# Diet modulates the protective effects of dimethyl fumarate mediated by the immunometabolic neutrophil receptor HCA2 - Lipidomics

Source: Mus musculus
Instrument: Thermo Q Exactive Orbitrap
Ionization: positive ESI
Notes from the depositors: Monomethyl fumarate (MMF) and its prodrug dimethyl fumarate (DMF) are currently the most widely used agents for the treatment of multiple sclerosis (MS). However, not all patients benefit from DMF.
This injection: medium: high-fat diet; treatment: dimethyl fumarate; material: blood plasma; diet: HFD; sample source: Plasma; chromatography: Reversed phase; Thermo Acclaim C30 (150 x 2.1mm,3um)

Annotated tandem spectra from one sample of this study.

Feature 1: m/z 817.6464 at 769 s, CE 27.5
86.0966:5[C5H12N+] 91.9519:10 184.0739:100[C5H15NO4P+] 185.0773:21 186.0781:9
What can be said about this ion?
Ion formula C45H90N2O8P+; adduct and structure open. Another ion of the same compound would help confirm this.

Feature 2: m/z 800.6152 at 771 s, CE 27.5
86.0966:4[C5H12N+] 184.0740:100[C5H15NO4P+]
Which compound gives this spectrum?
Ion formula C45H87NO8P+; adduct and structure open. Class: Glycerophospholipids.

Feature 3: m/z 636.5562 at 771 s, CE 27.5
83.0857:25[C6H11+] 91.9511:74 95.0864:27[C7H11+] 146.0049:25 146.9465:23 175.0161:23 240.3011:26 271.1975:25 337.2738:100[C21H37O3+] 339.2897:96[C21H39O3+] 398.2853:24 478.8823:33 601.5195:35[C39H69O4+ loss of H2O + NH3] 612.4864:26
Annotation?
diacylglycerol; DG 18:1_18:2; C39H70O5; [M+NH4]+.

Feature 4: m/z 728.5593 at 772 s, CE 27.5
67.0546:6[C5H7+] 69.0702:7[C5H9+] 81.0702:13[C6H9+] 83.0858:6[C6H11+] 95.0858:10[C7H11+] 109.1018:6[C8H13+] 123.1172:5[C9H15+] 294.3168:11[C20H40N+] 337.2744:100[C21H37O3+] 392.2934:19
Best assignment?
Ion formula C41H79NO7P+; adduct and structure open. Class: Glycerophospholipids.

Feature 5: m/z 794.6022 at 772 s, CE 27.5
57.0339:16[C3H5O+] 57.0704:31[C4H9+] 71.0858:34[C5H11+] 85.1015:28[C6H13+] 86.0968:52[C5H12N+] 91.9529:14 146.9823:80[C2H5NaO4P+] 184.0739:100 185.0775:5 589.5596:25 611.5376:26 735.5332:51[C41H77NaO7P+ loss of C3H9N] 794.6024:8[precursor]
Best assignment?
Ion formula C44H86NNaO7P+; adduct and structure open. Class: Glycerophospholipids.

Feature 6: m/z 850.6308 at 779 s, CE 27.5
86.0966:4[C5H12N+] 184.0740:100[C5H15NO4P+]
Annotation?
Likely formula C49H88NO8P ([M+H]+, ion C49H89NO8P+). Class: Glycerophospholipids.

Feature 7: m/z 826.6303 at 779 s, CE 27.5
86.0966:8[C5H12N+] 162.9562:10 184.0739:100[C5H15NO4P+]
What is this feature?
Ion formula C47H89NO8P+; adduct and structure open. Class: Glycerophospholipids.

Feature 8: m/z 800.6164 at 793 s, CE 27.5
120.9667:4 164.0093:5 184.0741:100[C5H15NO4P+]
What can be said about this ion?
Ion formula C45H87NO8P+; adduct and structure open. Class: Glycerophospholipids.
